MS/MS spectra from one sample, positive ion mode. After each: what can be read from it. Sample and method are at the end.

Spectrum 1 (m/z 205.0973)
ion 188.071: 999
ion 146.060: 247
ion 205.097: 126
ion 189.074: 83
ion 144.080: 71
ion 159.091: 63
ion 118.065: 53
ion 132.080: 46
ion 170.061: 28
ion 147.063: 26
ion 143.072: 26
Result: [M+H]+ of Tryptophan (C11H12N2O2); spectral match. NC(Cc1c[nH]c2ccccc12)C(=O)O The isomer O=C(O)CNCc1c[nH]c2ccccc12 fits about as well. (Indoles and derivatives). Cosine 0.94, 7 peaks. It comes off at 125 s.
Fragment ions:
  118.065 C8H8N+ loss of C3H5NO2
  132.080 C9H10N+ loss of C2H3NO2
  144.080 C10H10N+ loss of CH3NO2
  146.060 C9H8NO+ loss of C2H5NO
  159.091 C10H11N2+ loss of CH2O2
  170.061 C11H8NO+ loss of H2O + NH3
  188.071 C11H10NO2+ loss of NH3
  205.097 C11H13N2O2+ precursor

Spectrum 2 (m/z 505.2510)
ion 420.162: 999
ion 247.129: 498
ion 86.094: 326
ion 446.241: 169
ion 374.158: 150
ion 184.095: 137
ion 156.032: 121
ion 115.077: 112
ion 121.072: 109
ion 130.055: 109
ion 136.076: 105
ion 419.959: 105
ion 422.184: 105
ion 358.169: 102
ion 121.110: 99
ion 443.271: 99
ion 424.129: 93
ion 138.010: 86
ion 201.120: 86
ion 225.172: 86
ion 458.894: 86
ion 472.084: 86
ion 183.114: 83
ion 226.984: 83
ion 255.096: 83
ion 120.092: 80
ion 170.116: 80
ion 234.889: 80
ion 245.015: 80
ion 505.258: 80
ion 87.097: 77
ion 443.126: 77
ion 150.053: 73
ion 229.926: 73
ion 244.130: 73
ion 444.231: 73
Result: Not annotated. It comes off at 158 s.

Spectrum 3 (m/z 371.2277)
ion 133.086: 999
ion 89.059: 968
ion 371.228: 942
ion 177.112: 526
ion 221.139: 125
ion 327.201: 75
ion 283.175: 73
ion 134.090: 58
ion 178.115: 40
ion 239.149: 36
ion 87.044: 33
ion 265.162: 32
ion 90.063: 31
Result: The ion is C16H35O9+. Likely class: Organooxygen compounds. Estimated probability 0.99. It comes off at 160 s.
Fragment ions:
  89.059 C4H9O2+
  133.086 C6H13O3+
  177.112 C8H17O4+
  221.139 C10H21O5+
  283.175 C12H27O7+ loss of C4H8O2
  327.201 C14H31O8+ loss of C2H4O
  371.228 C16H35O9+ precursor

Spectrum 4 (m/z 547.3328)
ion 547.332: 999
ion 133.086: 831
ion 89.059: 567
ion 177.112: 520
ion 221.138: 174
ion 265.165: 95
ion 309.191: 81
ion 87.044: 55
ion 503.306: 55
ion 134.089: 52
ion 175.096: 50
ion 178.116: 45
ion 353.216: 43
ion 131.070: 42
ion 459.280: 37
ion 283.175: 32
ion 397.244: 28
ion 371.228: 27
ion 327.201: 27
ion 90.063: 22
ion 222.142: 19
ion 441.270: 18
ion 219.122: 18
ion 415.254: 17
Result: The ion is C24H51O13+. Likely class: Organooxygen compounds. Estimated probability 0.99. It comes off at 184 s.
Fragment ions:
  87.044 C4H7O2+
  89.059 C4H9O2+
  131.070 C6H11O3+
  133.086 C6H13O3+
  175.096 C8H15O4+
  177.112 C8H17O4+
  221.138 C10H21O5+
  265.165 C12H25O6+
  309.191 C14H29O7+
  353.216 C16H33O8+
  459.280 C20H43O11+ loss of C4H8O2
  503.306 C22H47O12+ loss of C2H4O
  547.332 C24H51O13+ precursor

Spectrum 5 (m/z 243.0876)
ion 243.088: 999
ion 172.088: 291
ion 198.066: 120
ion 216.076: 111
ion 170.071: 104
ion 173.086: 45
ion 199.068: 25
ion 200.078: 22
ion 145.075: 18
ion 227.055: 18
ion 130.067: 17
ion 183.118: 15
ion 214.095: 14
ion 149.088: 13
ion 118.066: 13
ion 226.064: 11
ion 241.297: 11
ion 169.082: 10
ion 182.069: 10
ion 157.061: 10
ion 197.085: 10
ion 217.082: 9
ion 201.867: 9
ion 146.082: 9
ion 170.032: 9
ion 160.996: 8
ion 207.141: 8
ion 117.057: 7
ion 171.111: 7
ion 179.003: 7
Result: Neutral formula C12H10N4O2 ([M+H]+); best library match lumichrome, SMILES Cc1cc2nc3[nH]c(=O)[nH]c(=O)c3nc2cc1C. Belongs to Pteridines and derivatives. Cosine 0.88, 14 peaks. It comes off at 197 s.
Fragment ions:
  118.066 C8H8N+
  145.075 C9H9N2+ loss of C3H2N2O2
  170.071 C10H8N3+ loss of C2H3NO2
  198.066 C11H8N3O+ loss of CH3NO
  216.076 C11H10N3O2+ loss of HCN
  243.088 C12H11N4O2+ precursor

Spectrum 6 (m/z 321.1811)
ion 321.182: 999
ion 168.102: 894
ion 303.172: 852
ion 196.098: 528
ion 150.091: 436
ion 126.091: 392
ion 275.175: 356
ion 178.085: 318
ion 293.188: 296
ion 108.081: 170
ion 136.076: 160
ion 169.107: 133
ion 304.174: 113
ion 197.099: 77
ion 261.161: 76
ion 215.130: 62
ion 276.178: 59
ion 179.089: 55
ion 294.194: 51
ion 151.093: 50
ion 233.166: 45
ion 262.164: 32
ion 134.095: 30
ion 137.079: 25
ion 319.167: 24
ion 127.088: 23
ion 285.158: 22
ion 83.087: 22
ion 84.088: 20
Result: Likely formula C17H24N2O4 ([M+H]+, ion C17H25N2O4+). Estimated probability 0.90. It comes off at 219 s.
Fragment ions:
  108.081 C7H10N+
  126.091 C7H12NO+
  136.076 C8H10NO+
  150.091 C9H12NO+
  168.102 C9H14NO2+
  178.085 C10H12NO2+
  196.098 C10H14NO3+
  233.166 C14H21N2O+ loss of C3H4O3
  261.161 C15H21N2O2+ loss of C2H4O2
  275.175 C16H23N2O2+ loss of CH2O2
  303.172 C17H23N2O3+ loss of H2O
  321.182 C17H25N2O4+ precursor

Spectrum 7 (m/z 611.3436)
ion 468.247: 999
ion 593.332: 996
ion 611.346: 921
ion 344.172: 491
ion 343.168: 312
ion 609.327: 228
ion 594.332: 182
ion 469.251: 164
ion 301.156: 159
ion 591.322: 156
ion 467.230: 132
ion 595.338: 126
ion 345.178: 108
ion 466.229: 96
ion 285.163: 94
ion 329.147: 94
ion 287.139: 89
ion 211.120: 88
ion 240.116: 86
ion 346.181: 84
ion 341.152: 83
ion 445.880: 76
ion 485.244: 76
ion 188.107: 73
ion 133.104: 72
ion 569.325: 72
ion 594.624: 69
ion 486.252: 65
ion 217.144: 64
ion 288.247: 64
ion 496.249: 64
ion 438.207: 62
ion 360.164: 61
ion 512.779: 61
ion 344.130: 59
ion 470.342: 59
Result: Likely formula C33H46N4O7 ([M+H]+, ion C33H47N4O7+). Likely class: Tetrapyrroles and derivatives. Estimated probability 0.92. It comes off at 224 s.
Fragment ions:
  188.107 C12H14NO+
  285.163 C22H21+
  287.139 C16H19N2O3+
  301.156 C17H21N2O3+
  329.147 C13H21N4O6+
  344.172 C16H26NO7+
  346.181 C23H24NO2+
  468.247 C26H34N3O5+
  485.244 C30H33N2O4+
  496.249 C32H34NO4+
  569.325 C32H45N2O7+ loss of CH2N2
  593.332 C33H45N4O6+ loss of H2O
  611.346 C33H47N4O7+ precursor

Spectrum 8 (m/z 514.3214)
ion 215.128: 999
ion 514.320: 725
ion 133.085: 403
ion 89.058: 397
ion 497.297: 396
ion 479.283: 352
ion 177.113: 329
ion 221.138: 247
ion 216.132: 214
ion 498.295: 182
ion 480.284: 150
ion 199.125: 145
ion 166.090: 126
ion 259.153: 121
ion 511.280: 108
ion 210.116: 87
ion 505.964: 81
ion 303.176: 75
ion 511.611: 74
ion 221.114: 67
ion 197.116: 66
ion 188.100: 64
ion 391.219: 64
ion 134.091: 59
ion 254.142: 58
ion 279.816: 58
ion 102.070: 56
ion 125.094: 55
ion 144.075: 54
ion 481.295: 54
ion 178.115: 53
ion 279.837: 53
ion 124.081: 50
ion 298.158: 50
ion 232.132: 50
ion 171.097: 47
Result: Likely formula C23H44O11 ([M+NH4]+, ion C23H48NO11+). Estimated probability 0.91. It comes off at 236 s.
Fragment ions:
  133.085 C6H13O3+
  215.128 C11H19O4+
  221.138 C10H21O5+
  232.132 C14H18NO2+
  259.153 C13H23O5+
  479.283 C23H43O10+ loss of H2O + NH3
  497.297 C23H45O11+ loss of NH3
  514.320 C23H48NO11+ precursor
Structure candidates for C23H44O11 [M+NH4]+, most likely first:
  0.20 O=C(O)CCCCCCCC(=O)OCCOCCOCCOCCOCCOCCOCCO (in silico)
  0.80 not listed

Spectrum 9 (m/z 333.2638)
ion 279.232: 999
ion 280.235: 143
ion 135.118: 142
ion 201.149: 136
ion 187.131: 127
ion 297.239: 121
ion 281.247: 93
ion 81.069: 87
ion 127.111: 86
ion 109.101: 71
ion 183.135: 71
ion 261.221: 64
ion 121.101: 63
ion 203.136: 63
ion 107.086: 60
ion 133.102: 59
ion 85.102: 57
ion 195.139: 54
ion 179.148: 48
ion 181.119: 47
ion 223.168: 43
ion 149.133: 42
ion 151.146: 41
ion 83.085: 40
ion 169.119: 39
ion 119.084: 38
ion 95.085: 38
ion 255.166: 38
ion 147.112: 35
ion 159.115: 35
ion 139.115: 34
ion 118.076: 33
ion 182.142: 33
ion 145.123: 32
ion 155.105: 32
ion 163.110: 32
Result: Likely formula C18H36O5 ([M+H]+, ion C18H37O5+). Likely class: Fatty Acyls. Estimated probability 0.94. It comes off at 293 s.
Fragment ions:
  81.069 C6H9+
  83.085 C6H11+
  107.086 C8H11+
  109.101 C8H13+
  121.101 C9H13+
  127.111 C8H15O+
  133.102 C10H13+
  135.118 C10H15+
  149.133 C11H17+
  201.149 C11H21O3+
  261.221 C18H29O+ loss of H8O4
  279.232 C18H31O2+ loss of 3 H2O
Structure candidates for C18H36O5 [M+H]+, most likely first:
  0.09 10,11,12-trihydroxyoctadecanoic acid, CCCCCCC(O)C(O)C(O)CCCCCCCCC(=O)O
  0.04 9,11,12-trihydroxyoctadecanoic acid, CCCCCCC(O)C(O)CC(O)CCCCCCCC(=O)O
  0.04 9,10,12-trihydroxyoctadecanoic acid, CCCCCCC(O)CC(O)C(O)CCCCCCCC(=O)O
  0.03 Isophloionolic acid, O=C(O)CCCCCCCC(O)C(O)CCCCCCCCO
  0.80 not listed

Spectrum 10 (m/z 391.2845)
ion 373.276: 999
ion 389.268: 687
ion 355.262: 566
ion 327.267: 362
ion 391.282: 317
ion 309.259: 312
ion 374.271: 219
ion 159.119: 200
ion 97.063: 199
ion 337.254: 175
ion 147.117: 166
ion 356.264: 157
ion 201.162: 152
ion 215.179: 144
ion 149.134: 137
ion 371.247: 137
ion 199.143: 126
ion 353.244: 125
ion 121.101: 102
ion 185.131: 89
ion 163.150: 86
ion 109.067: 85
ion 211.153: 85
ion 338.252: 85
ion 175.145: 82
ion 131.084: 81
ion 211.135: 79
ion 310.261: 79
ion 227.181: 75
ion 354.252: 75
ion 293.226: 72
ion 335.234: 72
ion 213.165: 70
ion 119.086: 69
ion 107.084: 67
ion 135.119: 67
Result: [M+H]+ of C24H38O4. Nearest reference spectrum 12-Ketolithocholic acid, CC(CCC(=O)O)C1CCC2C3CCC4CC(O)CCC4(C)C3CC(=O)C12C; the fit is partial, so an isomer is as likely. (Steroids and steroid derivatives). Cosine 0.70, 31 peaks. It comes off at 302 s.
Fragment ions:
  119.086 C9H11+
  121.101 C9H13+
  147.117 C11H15+
  213.165 C16H21+
  215.179 C16H23+
  227.181 C17H23+
  309.259 C23H33+ loss of CH6O4
  327.267 C23H35O+ loss of CH2O2 + H2O
  337.254 C24H33O+ loss of 3 H2O
  355.262 C24H35O2+ loss of 2 H2O
  373.276 C24H37O3+ loss of H2O
  391.282 C24H39O4+ precursor

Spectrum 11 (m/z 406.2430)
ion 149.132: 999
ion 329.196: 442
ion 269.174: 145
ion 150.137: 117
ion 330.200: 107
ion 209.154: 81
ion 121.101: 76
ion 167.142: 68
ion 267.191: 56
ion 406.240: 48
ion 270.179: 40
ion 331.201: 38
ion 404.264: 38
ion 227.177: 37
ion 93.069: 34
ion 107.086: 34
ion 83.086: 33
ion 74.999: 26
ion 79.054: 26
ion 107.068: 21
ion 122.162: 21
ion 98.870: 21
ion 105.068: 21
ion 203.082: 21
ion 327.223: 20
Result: Likely formula C19H32O8 ([M+NH4]+, ion C19H36NO8+). Likely class: Carboxylic acids and derivatives. Estimated probability 0.96. It comes off at 321 s.
Fragment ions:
  121.101 C9H13+
  149.132 C11H17+
  167.142 C11H19O+
  209.154 C13H21O2+
  269.174 C15H25O4+
  329.196 C17H29O6+ loss of C2H7NO2
  406.240 C19H36NO8+ precursor

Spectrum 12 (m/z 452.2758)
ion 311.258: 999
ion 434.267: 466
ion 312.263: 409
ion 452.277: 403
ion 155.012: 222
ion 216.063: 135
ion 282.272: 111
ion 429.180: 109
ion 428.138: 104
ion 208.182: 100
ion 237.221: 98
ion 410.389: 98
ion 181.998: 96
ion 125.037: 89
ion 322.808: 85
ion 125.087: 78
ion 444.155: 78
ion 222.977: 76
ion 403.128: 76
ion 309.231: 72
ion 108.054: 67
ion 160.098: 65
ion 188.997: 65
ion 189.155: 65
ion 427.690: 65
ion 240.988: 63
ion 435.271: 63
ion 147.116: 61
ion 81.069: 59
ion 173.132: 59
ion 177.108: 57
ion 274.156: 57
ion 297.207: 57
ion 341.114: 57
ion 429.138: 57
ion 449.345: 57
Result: Lipid: LPE 16:1 (C21H42NO7P, [M+H]+). It comes off at 331 s.
Fragment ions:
  81.069 C6H9+
  125.037 C3H10O3P+
  173.132 C13H17+
  216.063 C5H15NO6P+
  237.221 C16H29O+
  274.156 C13H25NO3P+
  297.207 C17H29O4+
  311.258 C19H35O3+
  434.267 C21H41NO6P+ loss of H2O
  452.277 C21H43NO7P+ precursor

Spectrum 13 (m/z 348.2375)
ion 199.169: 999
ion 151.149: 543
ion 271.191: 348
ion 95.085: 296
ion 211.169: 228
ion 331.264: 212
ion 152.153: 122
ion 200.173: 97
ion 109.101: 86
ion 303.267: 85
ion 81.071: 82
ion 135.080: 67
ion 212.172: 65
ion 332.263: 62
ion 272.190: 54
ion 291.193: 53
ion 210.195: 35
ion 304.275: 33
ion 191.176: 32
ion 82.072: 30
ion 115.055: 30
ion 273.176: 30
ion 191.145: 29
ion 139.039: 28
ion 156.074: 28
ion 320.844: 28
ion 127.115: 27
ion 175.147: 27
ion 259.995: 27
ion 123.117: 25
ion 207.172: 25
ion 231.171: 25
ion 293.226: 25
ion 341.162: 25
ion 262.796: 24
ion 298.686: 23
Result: Likely formula C17H30O6 ([M+NH4]+, ion C17H34NO6+). Estimated probability 0.96. It comes off at 339 s.
Fragment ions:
  81.071 C6H9+
  95.085 C7H11+
  109.101 C8H13+
  135.080 C9H11O+
  151.149 C11H19+
  199.169 C12H23O2+
  211.169 C13H23O2+
  271.191 C15H27O4+ loss of C2H7NO2
Structure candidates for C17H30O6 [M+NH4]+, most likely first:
  0.15 CCCCCCCCC(OC(C)=O)C(COC(C)=O)OC(C)=O (in silico)
  0.09 2,2-bis(acetyloxymethyl)nonyl acetate, CCCCCCCC(COC(C)=O)(COC(C)=O)COC(C)=O
  0.05 (3,7-diacetyloxy-2,8-dimethylnonan-5-yl) acetate, CC(=O)OC(CC(OC(C)=O)C(C)C)CC(OC(C)=O)C(C)C
  0.71 not listed

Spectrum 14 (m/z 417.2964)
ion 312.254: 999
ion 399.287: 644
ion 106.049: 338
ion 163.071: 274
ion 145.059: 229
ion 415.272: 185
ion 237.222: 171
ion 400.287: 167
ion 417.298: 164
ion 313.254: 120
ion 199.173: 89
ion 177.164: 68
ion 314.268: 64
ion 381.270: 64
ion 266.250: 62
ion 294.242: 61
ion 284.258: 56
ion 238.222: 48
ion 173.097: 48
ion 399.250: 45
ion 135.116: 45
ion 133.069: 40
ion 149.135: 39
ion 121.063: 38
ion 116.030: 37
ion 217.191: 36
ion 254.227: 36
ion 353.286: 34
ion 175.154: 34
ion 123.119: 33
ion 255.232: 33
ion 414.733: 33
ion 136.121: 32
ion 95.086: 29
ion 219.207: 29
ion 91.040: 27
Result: Likely formula C21H40N2O6 ([M+H]+, ion C21H41N2O6+). Likely class: Carboxylic acids and derivatives. Estimated probability 0.96. It comes off at 344 s.
Fragment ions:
  106.049 C3H8NO3+
  163.071 C5H11N2O4+
  177.164 C13H21+
  237.222 C16H29O+
  266.250 C17H32NO+
  284.258 C17H34NO2+
  294.242 C18H32NO2+
  312.254 C18H34NO3+
  314.268 C18H36NO3+
  399.287 C21H39N2O5+ loss of H2O
  417.298 C21H41N2O6+ precursor
Structure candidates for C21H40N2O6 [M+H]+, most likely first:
  0.20 CCCCCCCCCCCCCC(O)CC(=O)NCC(=O)NC(CO)C(=O)O (in silico)
  0.04 CC(C)CCCCCCCCCCC(O)CC(=O)NCC(=O)NC(CO)C(=O)O (in silico)
  0.76 not listed

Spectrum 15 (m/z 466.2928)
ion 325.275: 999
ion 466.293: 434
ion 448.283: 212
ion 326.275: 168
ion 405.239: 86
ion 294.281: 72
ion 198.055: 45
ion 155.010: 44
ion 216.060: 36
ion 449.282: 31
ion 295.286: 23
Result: Fragments are those of a lysophosphatidylethanolamine. Mass fits LPE 17:1, C22H44NO7P, as [M+H]+. It comes off at 349 s.
Fragment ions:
  155.010 C3H8O5P+
  325.275 C20H37O3+
  405.239 C20H38O6P+ loss of C2H7NO
  448.283 C22H43NO6P+ loss of H2O
  466.293 C22H45NO7P+ precursor

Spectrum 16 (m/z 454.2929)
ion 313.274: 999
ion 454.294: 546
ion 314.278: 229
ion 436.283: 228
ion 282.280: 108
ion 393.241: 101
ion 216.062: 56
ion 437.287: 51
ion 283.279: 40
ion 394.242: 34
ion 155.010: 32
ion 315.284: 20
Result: lysophosphatidylethanolamine; LPE 16:0; C21H44NO7P; [M+H]+. It comes off at 353 s.
Fragment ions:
  216.062 C5H15NO6P+
  282.280 C18H36NO+
  313.274 C19H37O3+
  393.241 C19H38O6P+ loss of C2H7NO
  436.283 C21H43NO6P+ loss of H2O
  454.294 C21H45NO7P+ precursor

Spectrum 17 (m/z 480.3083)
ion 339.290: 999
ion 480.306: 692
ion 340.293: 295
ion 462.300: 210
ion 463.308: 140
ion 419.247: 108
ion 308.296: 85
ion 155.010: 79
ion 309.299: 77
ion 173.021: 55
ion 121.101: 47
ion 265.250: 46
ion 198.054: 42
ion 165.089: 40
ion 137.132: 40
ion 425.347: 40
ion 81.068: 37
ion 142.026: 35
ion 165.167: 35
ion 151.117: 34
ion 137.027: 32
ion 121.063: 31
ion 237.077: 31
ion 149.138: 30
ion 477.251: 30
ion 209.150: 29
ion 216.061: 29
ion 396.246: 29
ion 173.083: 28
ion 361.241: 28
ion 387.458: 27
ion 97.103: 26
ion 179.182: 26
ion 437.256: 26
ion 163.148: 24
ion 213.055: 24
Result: [M+H]+ of LPE 18:1, C23H46NO7P (rule-based lipid annotation). It comes off at 363 s.
Fragment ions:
  121.101 C9H13+
  155.010 C3H8O5P+
  173.021 C3H10O6P+
  308.296 C20H38NO+
  339.290 C21H39O3+
  462.300 C23H45NO6P+ loss of H2O
  480.306 C23H47NO7P+ precursor

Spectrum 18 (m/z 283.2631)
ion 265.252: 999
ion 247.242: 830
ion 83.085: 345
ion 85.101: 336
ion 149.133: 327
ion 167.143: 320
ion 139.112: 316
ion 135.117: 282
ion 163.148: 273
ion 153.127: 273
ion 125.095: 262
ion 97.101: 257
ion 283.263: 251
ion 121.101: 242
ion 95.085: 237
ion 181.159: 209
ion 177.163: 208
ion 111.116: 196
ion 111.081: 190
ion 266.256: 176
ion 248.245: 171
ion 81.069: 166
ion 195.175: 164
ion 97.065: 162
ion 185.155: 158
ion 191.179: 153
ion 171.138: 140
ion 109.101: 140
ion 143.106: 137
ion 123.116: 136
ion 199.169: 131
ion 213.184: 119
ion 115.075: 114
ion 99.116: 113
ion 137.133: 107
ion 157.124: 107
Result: The ion is C18H35O2+. Estimated probability 1.00. It comes off at 392 s.
Fragment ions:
  81.069 C6H9+
  83.085 C6H11+
  85.101 C6H13+
  95.085 C7H11+
  97.065 C6H9O+
  97.101 C7H13+
  99.116 C7H15+
  109.101 C8H13+
  111.081 C7H11O+
  111.116 C8H15+
  115.075 C6H11O2+
  121.101 C9H13+
  123.116 C9H15+
  125.095 C8H13O+
  135.117 C10H15+
  137.133 C10H17+
  139.112 C9H15O+
  143.106 C8H15O2+
  149.133 C11H17+
  153.127 C10H17O+
  167.143 C11H19O+
  171.138 C10H19O2+
  181.159 C12H21O+
  195.175 C13H23O+ loss of C5H12O
  199.169 C12H23O2+ loss of C6H12
  213.184 C13H25O2+ loss of C5H10
  247.242 C18H31+ loss of 2 H2O
  265.252 C18H33O+ loss of H2O
  283.263 C18H35O2+ precursor

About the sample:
Organism or sample type: Homo sapiens
Mass spectrometer: maXis
Study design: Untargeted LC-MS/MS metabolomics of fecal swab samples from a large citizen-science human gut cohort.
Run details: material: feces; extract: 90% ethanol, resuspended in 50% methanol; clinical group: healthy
Data set: AmericanGut3K dataset
Tags: Fecal
Repository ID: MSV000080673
